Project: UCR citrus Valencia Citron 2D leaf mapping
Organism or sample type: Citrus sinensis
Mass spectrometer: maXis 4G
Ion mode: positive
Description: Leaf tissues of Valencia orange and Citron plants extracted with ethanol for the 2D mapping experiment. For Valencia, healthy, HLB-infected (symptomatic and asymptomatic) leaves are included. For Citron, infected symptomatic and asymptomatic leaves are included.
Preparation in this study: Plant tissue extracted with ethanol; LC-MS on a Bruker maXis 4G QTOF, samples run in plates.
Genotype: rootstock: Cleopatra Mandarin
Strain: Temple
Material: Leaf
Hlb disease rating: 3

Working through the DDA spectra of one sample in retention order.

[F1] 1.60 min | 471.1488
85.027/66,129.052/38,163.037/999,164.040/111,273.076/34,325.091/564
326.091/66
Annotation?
Ion C21H27O12+, likely [M+H]+ of C21H26O12; structure open.
Annotated peaks: 85.027 = C4H5O2+ | 163.037 = C9H7O3+ | 325.091 = C15H17O8+
Possible structures for C21H26O12 [M+H]+ (probability): CC1OC(OCC2OC(Oc3ccc4ccc(=O)oc4c3)C(O)C(O)C2O)C(O)C(O)C1O: 0.43 | CC1OC(OC2C(Oc3ccc4ccc(=O)oc4c3)OC(CO)C(O)C2O)C(O)C(O)C1O: 0.06 | not listed: 0.51

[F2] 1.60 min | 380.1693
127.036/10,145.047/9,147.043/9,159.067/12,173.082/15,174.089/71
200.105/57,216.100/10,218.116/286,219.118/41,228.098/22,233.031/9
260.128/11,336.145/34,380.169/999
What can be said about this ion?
Ion C19H26NO7+, likely [M+H]+ of C19H25NO7; structure open.
Annotated peaks: 174.089 = C11H12NO+ | 200.105 = C13H14NO+ | 218.116 = C13H16NO2+ | 336.145 = C17H22NO6+ (C2H4O lost) | 380.169 = precursor

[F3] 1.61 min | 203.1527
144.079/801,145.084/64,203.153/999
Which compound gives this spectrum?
Composition C13H19N2+; not identified further.
Annotated peaks: 144.079 = C10H10N+ (C3H9N lost) | 203.153 = precursor
Possible structures for C13H19N2 [M]+ (probability): N,N,N-trimethyltryptamine, C[N+](C)(C)CCc1c[nH]c2ccccc12: 0.30 | not listed: 0.70

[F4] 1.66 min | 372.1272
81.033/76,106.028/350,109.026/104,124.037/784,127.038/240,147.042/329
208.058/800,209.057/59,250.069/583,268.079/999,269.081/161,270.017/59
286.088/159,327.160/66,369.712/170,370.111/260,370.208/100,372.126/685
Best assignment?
Ion C16H22NO9+, likely [M+H]+ of C16H21NO9; structure open.
Annotated peaks: 81.033 = C5H5O+ | 106.028 = C6H4NO+ | 124.037 = C6H6NO2+ | 127.038 = C6H7O3+ | 147.042 = C9H7O2+ | 208.058 = C10H10NO4+ | 209.057 = C14H9O2+ | 250.069 = C12H12NO5+ | 268.079 = C12H14NO6+ | 286.088 = C12H16NO7+ (C4H6O2 lost) | 372.126 = precursor
Possible structures for C16H21NO9 [M+H]+ (probability): CC(C)(OC1OC(COC(=O)c2cccnc2)C(O)C(O)C1O)C(=O)O (in silico): 0.13 | not listed: 0.87

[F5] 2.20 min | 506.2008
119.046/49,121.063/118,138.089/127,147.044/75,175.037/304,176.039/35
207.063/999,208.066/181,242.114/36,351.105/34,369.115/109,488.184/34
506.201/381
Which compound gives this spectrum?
Ion C25H32NO10+, likely [M+H]+ of C25H31NO10; structure open.
Annotated peaks: 121.063 = C8H9O+ | 138.089 = C8H12NO+ | 147.044 = C9H7O2+ | 175.037 = C10H7O3+ | 207.063 = C11H11O4+ | 369.115 = C17H21O9+ | 506.201 = precursor
Possible structures for C25H31NO10 [M+H]+ (probability): COc1cc(C=CC(=O)OCC2OC(Oc3ccc(CCN)cc3)C(O)C(O)C2O)cc(OC)c1O (in silico): 0.19 | not listed: 0.81

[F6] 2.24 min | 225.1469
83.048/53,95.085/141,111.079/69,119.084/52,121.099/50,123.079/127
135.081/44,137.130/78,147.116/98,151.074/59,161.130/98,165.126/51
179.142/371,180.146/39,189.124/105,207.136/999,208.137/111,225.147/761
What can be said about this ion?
Composition C13H21O3+; not identified further.
Annotated peaks: 83.048 = C5H7O+ | 95.085 = C7H11+ | 111.079 = C7H11O+ | 119.084 = C9H11+ | 123.079 = C8H11O+ | 135.081 = C9H11O+ (C4H10O2 lost) | 137.130 = C10H17+ (C3H4O3 lost) | 147.116 = C11H15+ (C2H6O3 lost) | 151.074 = C9H11O2+ (C4H10O lost) | 161.130 = C12H17+ (CH2O2 + H2O lost) | 165.126 = C11H17O+ (C2H4O2 lost) | 179.142 = C12H19O+ (CH2O2 lost) | 189.124 = C13H17O+ (2 H2O lost) | 207.136 = C13H19O2+ (H2O lost) | 225.147 = precursor

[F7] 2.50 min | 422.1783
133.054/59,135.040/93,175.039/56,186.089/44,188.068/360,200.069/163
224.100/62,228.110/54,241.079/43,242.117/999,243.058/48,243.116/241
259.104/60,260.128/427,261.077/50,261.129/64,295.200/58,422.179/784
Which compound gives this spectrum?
Ion C21H28NO8+, likely [M+H]+ of C21H27NO8; structure open.
Annotated peaks: 175.039 = C10H7O3+ | 186.089 = C12H12NO+ | 188.068 = C11H10NO2+ | 200.069 = C12H10NO2+ | 242.117 = C15H16NO2+ | 243.116 = C19H15+ | 422.179 = precursor

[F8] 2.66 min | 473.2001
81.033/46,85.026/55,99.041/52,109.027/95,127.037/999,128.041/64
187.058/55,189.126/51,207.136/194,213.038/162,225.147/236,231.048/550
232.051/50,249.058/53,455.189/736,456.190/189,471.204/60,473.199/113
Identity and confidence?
Composition C22H33O11+; not identified further.
Annotated peaks: 81.033 = C5H5O+ | 85.026 = C4H5O2+ | 109.027 = C6H5O2+ | 127.037 = C6H7O3+ | 187.058 = C8H11O5+ | 189.126 = C13H17O+ | 207.136 = C13H19O2+ | 213.038 = C9H9O6+ | 225.147 = C13H21O3+ | 231.048 = C9H11O7+ | 249.058 = C9H13O8+ | 455.189 = C22H31O10+ (H2O lost) | 473.199 = precursor

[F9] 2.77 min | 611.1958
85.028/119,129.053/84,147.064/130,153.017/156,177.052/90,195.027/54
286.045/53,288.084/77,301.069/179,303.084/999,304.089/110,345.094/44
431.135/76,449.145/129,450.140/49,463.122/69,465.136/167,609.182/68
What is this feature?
Tentative: Hesperidin (C28H34O15, [M+H]+), COc1ccc(C2CC(=O)c3c(O)cc(OC4OC(COC5OC(C)C(O)C(O)C5O)C(O)C(O)C4O)cc3O2)cc1O, or a close isomer. Could also be Neohesperidin (COc1ccc(C2CC(=O)c3c(O)cc(OC4OC(CO)C(O)C(O)C4OC4OC(C)C(O)C(O)C4O)cc3O2)cc1O).
Annotated peaks: 85.028 = C4H5O2+ | 129.053 = C6H9O3+ | 147.064 = C6H11O4+ | 153.017 = C7H5O4+ | 177.052 = C10H9O3+ | 195.027 = C9H7O5+ | 303.084 = C16H15O6+ | 345.094 = C18H17O7+ | 431.135 = C15H27O14+ | 465.136 = C22H25O11+

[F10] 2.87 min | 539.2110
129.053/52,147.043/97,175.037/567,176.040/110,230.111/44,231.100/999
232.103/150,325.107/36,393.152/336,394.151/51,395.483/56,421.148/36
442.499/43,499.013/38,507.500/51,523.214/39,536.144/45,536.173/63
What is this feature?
Ion C26H35O12+, likely [M+H]+ of C26H34O12; structure open.
Annotated peaks: 129.053 = C6H9O3+ | 147.043 = C9H7O2+ | 175.037 = C10H7O3+ | 231.100 = C14H15O3+ | 393.152 = C20H25O8+
Possible structures for C26H34O12 [M+H]+ (probability): CC(C)=CCc1c(OC2OC(COC3OC(C)C(O)C(O)C3O)C(O)C(O)C2O)ccc2ccc(=O)oc12 (in silico): 0.18 | not listed: 0.82

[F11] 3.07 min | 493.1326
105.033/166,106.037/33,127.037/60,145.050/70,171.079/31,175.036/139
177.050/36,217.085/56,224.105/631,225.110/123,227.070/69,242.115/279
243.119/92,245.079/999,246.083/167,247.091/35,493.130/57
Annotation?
Composition C23H25O12+; not identified further.
Annotated peaks: 105.033 = C7H5O+ | 127.037 = C6H7O3+ | 175.036 = C10H7O3+ | 217.085 = C13H13O3+ | 227.070 = C14H11O3+ | 245.079 = C14H13O4+ | 493.130 = precursor

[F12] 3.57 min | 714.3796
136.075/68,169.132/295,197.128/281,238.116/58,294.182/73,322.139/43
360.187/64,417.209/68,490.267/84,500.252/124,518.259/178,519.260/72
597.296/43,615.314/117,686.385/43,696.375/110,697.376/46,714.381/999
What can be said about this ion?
Ion C35H52N7O9+, likely [M+H]+ of C35H51N7O9; structure open. Class: Carboxylic acids and derivatives.
Annotated peaks: 136.075 = C8H10NO+ | 169.132 = C9H17N2O+ | 197.128 = C10H17N2O2+ | 238.116 = C11H16N3O3+ | 294.182 = C20H24NO+ | 615.314 = C30H43N6O8+ (C5H9NO lost) | 686.385 = C34H52N7O8+ (CO lost) | 714.381 = precursor
Possible structures for C35H51N7O9 [M+H]+ (probability): CC(C)C1NC(=O)C2CCCN2C(=O)C(C(C)C)NC(=O)C2CCCN2C(=O)C(C(C)O)NC(=O)CNC(=O)C(Cc2ccc(O)cc2)NC1=O (in silico): 0.21 | not listed: 0.79

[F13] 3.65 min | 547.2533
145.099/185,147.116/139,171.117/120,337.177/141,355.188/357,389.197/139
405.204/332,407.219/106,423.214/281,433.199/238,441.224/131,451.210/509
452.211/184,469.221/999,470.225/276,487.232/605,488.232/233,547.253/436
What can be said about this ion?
Composition C29H39O10+; not identified further.
Annotated peaks: 145.099 = C11H13+ | 147.116 = C11H15+ | 171.117 = C13H15+ | 337.177 = C22H25O3+ | 355.188 = C22H27O4+ | 405.204 = C26H29O4+ | 407.219 = C26H31O4+ | 423.214 = C26H31O5+ | 441.224 = C26H33O6+ | 451.210 = C27H31O6+ (C2H8O4 lost) | 469.221 = C27H33O7+ (C2H6O3 lost) | 487.232 = C27H35O8+ (C2H4O2 lost) | 547.253 = precursor

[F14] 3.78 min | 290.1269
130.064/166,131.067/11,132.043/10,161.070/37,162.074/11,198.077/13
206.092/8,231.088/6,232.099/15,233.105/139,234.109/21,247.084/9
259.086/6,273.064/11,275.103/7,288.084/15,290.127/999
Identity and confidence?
Ion C18H16N3O+, likely [M+H]+ of C18H15N3O; structure open.
Annotated peaks: 130.064 = C9H8N+ | 132.043 = C8H6NO+ | 161.070 = C9H9N2O+ | 233.105 = C16H13N2+ (C2H3NO lost) | 247.084 = C16H11N2O+ (C2H5N lost) | 290.127 = precursor

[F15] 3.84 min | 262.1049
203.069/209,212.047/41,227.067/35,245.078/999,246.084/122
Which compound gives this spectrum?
Composition C14H16NO4+; not identified further.
Annotated peaks: 203.069 = C12H11O3+ (C2H5NO lost) | 245.078 = C14H13O4+ (NH3 lost)

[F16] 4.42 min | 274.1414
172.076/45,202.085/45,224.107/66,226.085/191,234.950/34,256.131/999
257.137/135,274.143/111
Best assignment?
Ion C16H20NO3+, likely [M+H]+ of C16H19NO3; structure open.
Annotated peaks: 172.076 = C11H10NO+ | 202.085 = C12H12NO2+ (C4H8O lost) | 224.107 = C15H14NO+ (CH6O2 lost) | 226.085 = C14H12NO2+ (C2H8O lost) | 256.131 = C16H18NO2+ (H2O lost) | 274.143 = precursor
Possible structures for C16H19NO3 [M+H]+ (probability): COc1c(C=CC(C)(C)O)c(=O)n(C)c2ccccc12: 0.45 | not listed: 0.55

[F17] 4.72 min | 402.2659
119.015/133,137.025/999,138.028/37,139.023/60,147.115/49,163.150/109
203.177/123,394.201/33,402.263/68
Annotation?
Unassigned.

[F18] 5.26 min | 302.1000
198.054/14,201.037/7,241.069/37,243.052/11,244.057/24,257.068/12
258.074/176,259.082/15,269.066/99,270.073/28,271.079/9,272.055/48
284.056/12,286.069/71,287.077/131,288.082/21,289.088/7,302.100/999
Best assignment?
Ion C16H16NO5+, likely [M+H]+ of C16H15NO5; structure open. Class: Quinolines and derivatives.
Annotated peaks: 198.054 = C12H8NO2+ | 244.057 = C13H10NO4+ (C3H6O lost) | 258.074 = C14H12NO4+ (C2H4O lost) | 270.073 = C15H12NO4+ (CH4O lost) | 272.055 = C14H10NO5+ (C2H6 lost) | 286.069 = C15H12NO5+ (CH4 lost) | 302.100 = precursor
Possible structures for C16H15NO5 [M+H]+ (probability): Citpressine I, COc1cc(O)c2c(=O)c3ccc(O)c(OC)c3n(C)c2c1: 0.22 | 1-hydroxy-3,5,6-trimethoxy-10H-acridin-9-one, COc1cc(O)c2c(=O)c3ccc(OC)c(OC)c3[nH]c2c1: 0.04 | grandisine I, COc1cc(O)c2c(=O)c3ccc(OC)c(O)c3n(C)c2c1: 0.04 | not listed: 0.70

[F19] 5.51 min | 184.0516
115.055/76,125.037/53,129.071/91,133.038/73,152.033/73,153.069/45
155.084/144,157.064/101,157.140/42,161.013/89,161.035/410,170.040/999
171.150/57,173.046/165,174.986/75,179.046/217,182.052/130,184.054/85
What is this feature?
No confident match or formula.

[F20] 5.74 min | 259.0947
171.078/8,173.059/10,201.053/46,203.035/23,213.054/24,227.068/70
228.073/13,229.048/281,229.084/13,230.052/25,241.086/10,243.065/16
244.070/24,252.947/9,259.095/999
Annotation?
Composition C15H15O4+; not identified further.
Annotated peaks: 201.053 = C12H9O3+ (C3H6O lost) | 213.054 = C13H9O3+ (C2H6O lost) | 227.068 = C14H11O3+ (CH4O lost) | 229.048 = C13H9O4+ (C2H6 lost) | 229.084 = C14H13O3+ (CH2O lost) | 243.065 = C14H11O4+ (CH4 lost) | 259.095 = precursor

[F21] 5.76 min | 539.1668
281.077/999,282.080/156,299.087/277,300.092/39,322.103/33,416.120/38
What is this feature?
Composition C30H28NaO8+; not identified further.

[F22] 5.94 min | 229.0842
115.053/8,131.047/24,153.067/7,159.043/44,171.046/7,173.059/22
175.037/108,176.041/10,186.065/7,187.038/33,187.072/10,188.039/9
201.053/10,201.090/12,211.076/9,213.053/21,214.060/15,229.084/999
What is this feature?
Ion C14H13O3+, likely [M+H]+ of C14H12O3; structure open.
Annotated peaks: 115.053 = C9H7+ | 131.047 = C9H7O+ (C5H6O2 lost) | 153.067 = C12H9+ (C2H4O3 lost) | 159.043 = C10H7O2+ (C4H6O lost) | 173.059 = C11H9O2+ (C3H4O lost) | 175.037 = C10H7O3+ (C4H6 lost) | 187.038 = C11H7O3+ (C3H6 lost) | 187.072 = C12H11O2+ (C2H2O lost) | 201.053 = C12H9O3+ (C2H4 lost) | 201.090 = C13H13O2+ (CO lost) | 211.076 = C14H11O2+ (H2O lost) | 213.053 = C13H9O3+ (CH4 lost) | 229.084 = precursor
Possible structures for C14H12O3 [M+H]+ (probability): Seselin, CC1(C)C=Cc2c(ccc3ccc(=O)oc23)O1: 0.19 | Xanthyletin, CC1(C)C=Cc2cc3ccc(=O)oc3cc2O1: 0.11 | not listed: 0.70

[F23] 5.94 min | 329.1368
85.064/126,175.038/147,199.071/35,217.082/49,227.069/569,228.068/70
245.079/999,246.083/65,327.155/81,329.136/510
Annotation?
Composition C19H21O5+; not identified further.
Annotated peaks: 85.064 = C5H9O+ | 175.038 = C10H7O3+ | 217.082 = C13H13O3+ | 227.069 = C14H11O3+ | 245.079 = C14H13O4+ (C5H8O lost) | 329.136 = precursor
Possible structures for C19H22O6 [M+H-H2O]+ (probability): CC(C)CC(=O)OC1C(O)c2c(ccc3ccc(=O)oc23)OC1(C)C: 0.13 | not listed: 0.87

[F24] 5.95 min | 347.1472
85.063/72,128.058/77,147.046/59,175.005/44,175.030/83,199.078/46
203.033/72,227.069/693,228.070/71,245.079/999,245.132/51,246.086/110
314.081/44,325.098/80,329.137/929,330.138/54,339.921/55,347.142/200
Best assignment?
Ion C19H23O6+, likely [M+H]+ of C19H22O6; structure open.
Annotated peaks: 85.063 = C5H9O+ | 203.033 = C11H7O4+ | 227.069 = C14H11O3+ | 245.079 = C14H13O4+ | 329.137 = C19H21O5+ (H2O lost) | 347.142 = precursor
Possible structures for C19H22O6 [M+H]+ (probability): CC(C)CC(=O)OC1C(O)c2c(ccc3ccc(=O)oc23)OC1(C)C: 0.47 | CCC(C)C(=O)OC1C(O)c2c(ccc3ccc(=O)oc23)OC1(C)C: 0.08 | CC(C)CC(=O)OC1c2c(ccc3ccc(=O)oc23)OC(C)(C)C1O: 0.03 | not listed: 0.42

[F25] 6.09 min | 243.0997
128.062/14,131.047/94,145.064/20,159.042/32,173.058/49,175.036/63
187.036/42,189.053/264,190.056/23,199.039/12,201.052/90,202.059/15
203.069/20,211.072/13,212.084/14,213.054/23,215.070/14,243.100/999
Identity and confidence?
Composition C15H15O3+; not identified further.
Annotated peaks: 131.047 = C9H7O+ | 145.064 = C10H9O+ (C5H6O2 lost) | 159.042 = C10H7O2+ (C5H8O lost) | 173.058 = C11H9O2+ (C4H6O lost) | 175.036 = C10H7O3+ (C5H8 lost) | 187.036 = C11H7O3+ (C4H8 lost) | 189.053 = C11H9O3+ (C4H6 lost) | 199.039 = C12H7O3+ (C3H8 lost) | 201.052 = C12H9O3+ (C3H6 lost) | 203.069 = C12H11O3+ (C3H4 lost) | 213.054 = C13H9O3+ (C2H6 lost) | 215.070 = C13H11O3+ (C2H4 lost) | 243.100 = precursor

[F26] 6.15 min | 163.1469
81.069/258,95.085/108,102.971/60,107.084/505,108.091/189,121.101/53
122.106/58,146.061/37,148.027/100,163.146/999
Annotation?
Composition C12H19+; not identified further.
Annotated peaks: 81.069 = C6H9+ (C6H10 lost) | 95.085 = C7H11+ (C5H8 lost) | 107.084 = C8H11+ (C4H8 lost) | 121.101 = C9H13+ (C3H6 lost) | 163.146 = precursor

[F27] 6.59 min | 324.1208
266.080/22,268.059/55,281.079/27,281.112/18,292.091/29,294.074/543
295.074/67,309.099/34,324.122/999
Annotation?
Composition C19H18NO4+; not identified further.
Annotated peaks: 266.080 = C16H12NO3+ (C3H6O lost) | 268.059 = C15H10NO4+ (C4H8 lost) | 281.079 = C17H13O4+ (C2H5N lost) | 294.074 = C17H12NO4+ (C2H6 lost) | 324.122 = precursor

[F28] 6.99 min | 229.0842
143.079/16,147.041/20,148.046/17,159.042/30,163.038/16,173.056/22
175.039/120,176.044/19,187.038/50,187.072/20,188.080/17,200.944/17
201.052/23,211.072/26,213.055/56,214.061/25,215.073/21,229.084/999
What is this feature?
Ion C14H13O3+, likely [M+H]+ of C14H12O3; structure open.
Annotated peaks: 159.042 = C10H7O2+ (C4H6O lost) | 163.038 = C9H7O3+ (C5H6 lost) | 175.039 = C10H7O3+ (C4H6 lost) | 187.038 = C11H7O3+ (C3H6 lost) | 201.052 = C12H9O3+ (C2H4 lost) | 213.055 = C13H9O3+ (CH4 lost) | 229.084 = precursor
Possible structures for C14H12O3 [M+H]+ (probability): Seselin, CC1(C)C=Cc2c(ccc3ccc(=O)oc23)O1: 0.18 | Xanthyletin, CC1(C)C=Cc2cc3ccc(=O)oc3cc2O1: 0.11 | not listed: 0.71

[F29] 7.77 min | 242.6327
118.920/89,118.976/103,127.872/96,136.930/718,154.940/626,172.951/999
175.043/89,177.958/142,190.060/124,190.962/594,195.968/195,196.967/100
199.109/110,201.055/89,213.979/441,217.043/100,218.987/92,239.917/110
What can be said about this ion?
No confident match or formula.
